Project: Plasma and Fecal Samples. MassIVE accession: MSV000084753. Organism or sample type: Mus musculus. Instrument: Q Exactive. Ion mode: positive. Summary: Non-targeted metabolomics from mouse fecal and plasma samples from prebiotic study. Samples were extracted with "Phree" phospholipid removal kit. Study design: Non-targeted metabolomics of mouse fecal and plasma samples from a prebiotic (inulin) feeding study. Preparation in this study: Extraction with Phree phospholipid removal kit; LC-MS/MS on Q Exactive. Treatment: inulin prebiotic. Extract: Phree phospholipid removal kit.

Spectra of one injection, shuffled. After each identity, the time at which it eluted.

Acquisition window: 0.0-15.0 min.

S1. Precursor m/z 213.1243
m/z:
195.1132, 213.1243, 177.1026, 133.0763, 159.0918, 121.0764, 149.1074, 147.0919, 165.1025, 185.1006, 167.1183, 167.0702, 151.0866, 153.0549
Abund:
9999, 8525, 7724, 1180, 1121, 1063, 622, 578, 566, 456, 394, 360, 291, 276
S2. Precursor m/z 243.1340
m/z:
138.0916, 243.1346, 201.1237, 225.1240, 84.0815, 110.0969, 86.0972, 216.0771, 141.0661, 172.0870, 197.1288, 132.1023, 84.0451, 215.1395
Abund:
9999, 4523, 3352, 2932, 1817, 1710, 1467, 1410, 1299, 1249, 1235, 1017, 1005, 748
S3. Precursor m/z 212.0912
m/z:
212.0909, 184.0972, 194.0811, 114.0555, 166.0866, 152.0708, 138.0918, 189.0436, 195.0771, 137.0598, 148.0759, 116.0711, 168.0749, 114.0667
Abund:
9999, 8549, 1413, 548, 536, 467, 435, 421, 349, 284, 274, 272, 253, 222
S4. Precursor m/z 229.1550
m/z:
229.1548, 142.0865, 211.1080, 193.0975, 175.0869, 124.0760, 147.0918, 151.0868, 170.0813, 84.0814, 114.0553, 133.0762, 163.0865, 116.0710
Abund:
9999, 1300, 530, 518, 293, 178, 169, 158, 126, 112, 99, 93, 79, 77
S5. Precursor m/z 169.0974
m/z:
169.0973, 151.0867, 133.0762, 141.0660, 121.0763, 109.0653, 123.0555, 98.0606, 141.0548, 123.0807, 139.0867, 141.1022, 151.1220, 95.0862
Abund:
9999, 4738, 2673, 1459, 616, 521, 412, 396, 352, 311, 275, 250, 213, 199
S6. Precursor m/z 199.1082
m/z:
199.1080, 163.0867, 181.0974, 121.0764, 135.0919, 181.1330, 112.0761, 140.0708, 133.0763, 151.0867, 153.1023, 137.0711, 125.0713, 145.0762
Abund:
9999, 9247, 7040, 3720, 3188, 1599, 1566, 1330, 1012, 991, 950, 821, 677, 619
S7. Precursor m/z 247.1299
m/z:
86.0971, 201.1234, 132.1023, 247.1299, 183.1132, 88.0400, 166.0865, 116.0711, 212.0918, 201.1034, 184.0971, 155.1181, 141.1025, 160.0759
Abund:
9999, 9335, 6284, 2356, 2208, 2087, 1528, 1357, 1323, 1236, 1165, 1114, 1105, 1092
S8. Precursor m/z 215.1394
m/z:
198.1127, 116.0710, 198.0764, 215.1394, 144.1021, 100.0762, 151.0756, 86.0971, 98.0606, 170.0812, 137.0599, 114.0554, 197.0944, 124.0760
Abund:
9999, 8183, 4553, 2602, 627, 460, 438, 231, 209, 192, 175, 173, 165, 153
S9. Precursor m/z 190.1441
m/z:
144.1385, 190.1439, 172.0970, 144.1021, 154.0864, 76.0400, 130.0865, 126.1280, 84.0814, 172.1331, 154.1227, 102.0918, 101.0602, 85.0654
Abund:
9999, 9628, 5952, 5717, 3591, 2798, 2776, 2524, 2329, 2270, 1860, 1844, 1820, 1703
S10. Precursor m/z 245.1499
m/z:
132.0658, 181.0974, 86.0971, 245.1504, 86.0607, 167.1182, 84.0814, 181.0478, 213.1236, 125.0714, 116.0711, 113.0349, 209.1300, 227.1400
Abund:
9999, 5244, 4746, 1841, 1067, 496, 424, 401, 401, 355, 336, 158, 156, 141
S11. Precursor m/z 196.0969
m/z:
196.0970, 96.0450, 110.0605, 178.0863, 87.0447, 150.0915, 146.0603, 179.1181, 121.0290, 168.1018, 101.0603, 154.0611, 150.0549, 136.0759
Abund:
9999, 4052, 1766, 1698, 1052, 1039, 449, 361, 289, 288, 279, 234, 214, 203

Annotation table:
S1 (213.1243): Ion C10H17N2O3+, likely [M+H]+ of C10H16N2O3; structure open. Class: Diazines. RT 1.3 min.
Candidates for C10H16N2O3 [M+H]+, with the chance of each: OCCc1cnc(CCO)c(CCO)n1 (in silico), p=0.15; CC(O)c1nc(CCO)cnc1CCO (in silico), p=0.03; not listed, p=0.82
Fragment ions: 121.0764 = C7H9N2+ (loss of C3H8O3); 133.0763 = C8H9N2+ (loss of C2H8O3); 147.0919 = C9H11N2+ (loss of CH6O3); 149.1074 = C9H13N2+ (loss of CH2O2 + H2O); 159.0918 = C10H11N2+ (loss of 3 H2O); 165.1025 = C9H13N2O+ (loss of CH4O2); 177.1026 = C10H13N2O+ (loss of 2 H2O); 195.1132 = C10H15N2O2+ (loss of H2O); 213.1243 = precursor
S2 (243.1340): Ion formula C11H19N2O4+; adduct and structure open. Class: Carboxylic acids and derivatives. RT 1.4 min.
Fragment ions: 84.0451 = C4H6NO+; 84.0815 = C5H10N+; 86.0972 = C5H12N+; 110.0969 = C7H12N+; 132.1023 = C6H14NO2+; 138.0916 = C8H12NO+; 141.0661 = C6H9N2O2+; 197.1288 = C10H17N2O2+ (loss of CH2O2); 201.1237 = C9H17N2O3+ (loss of C2H2O); 215.1395 = C10H19N2O3+ (loss of CO); 225.1240 = C11H17N2O3+ (loss of H2O); 243.1346 = precursor
S3 (212.0912): Ion C10H14NO4+, likely [M+H]+ of C10H13NO4; structure open. RT 1.6 min.
Fragment ions: 114.0555 = C5H8NO2+ (loss of C5H6O2); 138.0918 = C8H12NO+ (loss of C2H2O3); 152.0708 = C8H10NO2+ (loss of C2H4O2); 166.0866 = C9H12NO2+ (loss of CH2O2); 184.0972 = C9H14NO3+ (loss of CO); 194.0811 = C10H12NO3+ (loss of H2O); 212.0909 = precursor
S4 (229.1550): Ion formula C11H21N2O3+; adduct and structure open. Class: Carboxylic acids and derivatives. (p = 0.94). RT 0.6 min.
Fragment ions: 84.0814 = C5H10N+; 114.0553 = C5H8NO2+; 116.0710 = C5H10NO2+; 124.0760 = C7H10NO+; 133.0762 = C8H9N2+ (loss of C3H12O3); 142.0865 = C7H12NO2+ (loss of C4H9NO); 147.0918 = C9H11N2+ (loss of C2H10O3); 151.0868 = C8H11N2O+ (loss of C3H10O2); 163.0865 = C9H11N2O+ (loss of C2H10O2); 170.0813 = C8H12NO3+ (loss of C3H9N); 229.1548 = precursor
S5 (169.0974): Ion formula C8H13N2O2+; adduct and structure open. (p = 1.00). RT 0.7 min.
Fragment ions: 95.0862 = C7H11+ (loss of CH2N2O2); 98.0606 = C5H8NO+ (loss of C3H5NO); 109.0653 = C7H9O+ (loss of CH4N2O); 121.0763 = C7H9N2+ (loss of CH4O2); 123.0555 = C6H7N2O+ (loss of C2H6O); 133.0762 = C8H9N2+ (loss of 2 H2O); 139.0867 = C7H11N2O+ (loss of CH2O); 141.0660 = C6H9N2O2+ (loss of C2H4); 141.1022 = C7H13N2O+ (loss of CO); 151.0867 = C8H11N2O+ (loss of H2O); 169.0973 = precursor
S6 (199.1082): Ion C9H15N2O3+, likely [M+H]+ of C9H14N2O3; structure open. Class: Diazines. (p = 0.97). RT 0.8 min.
Candidates for C9H14N2O3 [M+H]+, with the chance of each: 2-Methyl-3-(2',3',4'-trihydroxybutyl)pyrazine, Cc1nccnc1CC(O)C(O)CO, p=0.26; 4-(6-methylpyrazin-2-yl)butane-1,2,3-triol, Cc1cncc(CC(O)C(O)CO)n1, p=0.22; not listed, p=0.52
Fragment ions: 112.0761 = C6H10NO+ (loss of C3H5NO2); 121.0764 = C7H9N2+ (loss of C2H6O3); 125.0713 = C6H9N2O+ (loss of C3H6O2); 133.0763 = C8H9N2+ (loss of CH6O3); 135.0919 = C8H11N2+ (loss of CH2O2 + H2O); 137.0711 = C7H9N2O+ (loss of C2H6O2); 140.0708 = C7H10NO2+ (loss of C2H5NO); 145.0762 = C9H9N2+ (loss of 3 H2O); 151.0867 = C8H11N2O+ (loss of CH4O2); 153.1023 = C8H13N2O+ (loss of CH2O2); 163.0867 = C9H11N2O+ (loss of 2 H2O); 181.0974 = C9H13N2O2+ (loss of H2O); 199.1080 = precursor
S7 (247.1299): Ion C10H19N2O5+, likely [M+H]+ of C10H18N2O5; structure open. (p = 0.90). RT 1.4 min.
Candidates for C10H18N2O5 [M+H]+, with the chance of each: beta-Aspartylleucine, CC(C)CC(NC(=O)CC(N)C(=O)O)C(=O)O, p=0.39; Asp-Ile, CCC(C)C(NC(=O)C(N)CC(=O)O)C(=O)O, p=0.03; not listed, p=0.58
Fragment ions: 86.0971 = C5H12N+; 88.0400 = C3H6NO2+; 116.0711 = C5H10NO2+; 132.1023 = C6H14NO2+; 141.1025 = C7H13N2O+; 155.1181 = C8H15N2O+ (loss of C2H4O4); 166.0865 = C9H12NO2+ (loss of CH7NO3); 183.1132 = C9H15N2O2+ (loss of CH2O2 + H2O); 184.0971 = C9H14NO3+ (loss of CH5NO2); 201.1234 = C9H17N2O3+ (loss of CH2O2); 212.0918 = C10H14NO4+ (loss of H2O + NH3); 247.1299 = precursor
S8 (215.1394): Ion C10H19N2O3+, likely [M+H]+ of C10H18N2O3; structure open. Class: Carboxylic acids and derivatives. RT 0.7 min.
Fragment ions: 100.0762 = C5H10NO+; 116.0710 = C5H10NO2+ (loss of C5H9NO); 144.1021 = C7H14NO2+ (loss of C3H5NO); 151.0756 = C9H11O2+ (loss of CH8N2O); 198.1127 = C10H16NO3+ (loss of NH3); 215.1394 = precursor
S9 (190.1441): Ion C9H20NO3+, likely [M+H]+ of C9H19NO3; structure open. Class: Carboxylic acids and derivatives. RT 0.6 min.
Fragment ions: 76.0400 = C2H6NO2+; 84.0814 = C5H10N+; 85.0654 = C5H9O+; 101.0602 = C5H9O2+ (loss of C4H11NO); 102.0918 = C5H12NO+ (loss of C4H8O2); 126.1280 = C8H16N+ (loss of CH2O2 + H2O); 130.0865 = C6H12NO2+ (loss of C3H8O); 144.1021 = C7H14NO2+ (loss of C2H6O); 144.1385 = C8H18NO+ (loss of CH2O2); 154.1227 = C9H16NO+ (loss of 2 H2O); 172.1331 = C9H18NO2+ (loss of H2O); 190.1439 = precursor
S10 (245.1499): Ion C11H21N2O4+, likely [M+H]+ of C11H20N2O4; structure open. Class: Carboxylic acids and derivatives. (p = 0.97). RT 0.9 min.
Candidates for C11H20N2O4 [M+H]+, with the chance of each: CC(C)CC(N)C(=O)N1CC(O)CC1C(=O)O, p=0.10; isoleucyl-hydroxyproline, CCC(C)C(N)C(=O)N1CC(O)CC1C(=O)O, p=0.07; not listed, p=0.83
Fragment ions: 84.0814 = C5H10N+; 86.0607 = C4H8NO+; 86.0971 = C5H12N+; 132.0658 = C5H10NO3+; 167.1182 = C9H15N2O+ (loss of C2H6O3); 181.0974 = C9H13N2O2+ (loss of C2H8O2); 213.1236 = C10H17N2O3+ (loss of CH4O); 245.1504 = precursor
S11 (196.0969): Ion C10H14NO3+, likely [M+H]+ of C10H13NO3; structure open. RT 1.0 min.
Candidates for C10H13NO3 [M+H]+, with the chance of each: 2-(4-hydroxyanilino)-2-methylpropanoic acid, CC(C)(Nc1ccc(O)cc1)C(=O)O, p=0.07; 4-hydroxy-N-(4-hydroxyphenyl)butanamide, O=C(CCCO)Nc1ccc(O)cc1, p=0.05; not listed, p=0.88
Fragment ions: 87.0447 = C4H7O2+; 96.0450 = C5H6NO+; 101.0603 = C5H9O2+ (loss of C5H5NO); 110.0605 = C6H8NO+ (loss of C4H6O2); 121.0290 = C7H5O2+ (loss of C3H9NO); 136.0759 = C8H10NO+ (loss of C2H4O2); 146.0603 = C9H8NO+ (loss of CH6O2); 150.0549 = C8H8NO2+ (loss of C2H6O); 150.0915 = C9H12NO+ (loss of CH2O2); 168.1018 = C9H14NO2+ (loss of CO); 178.0863 = C10H12NO2+ (loss of H2O); 196.0970 = precursor
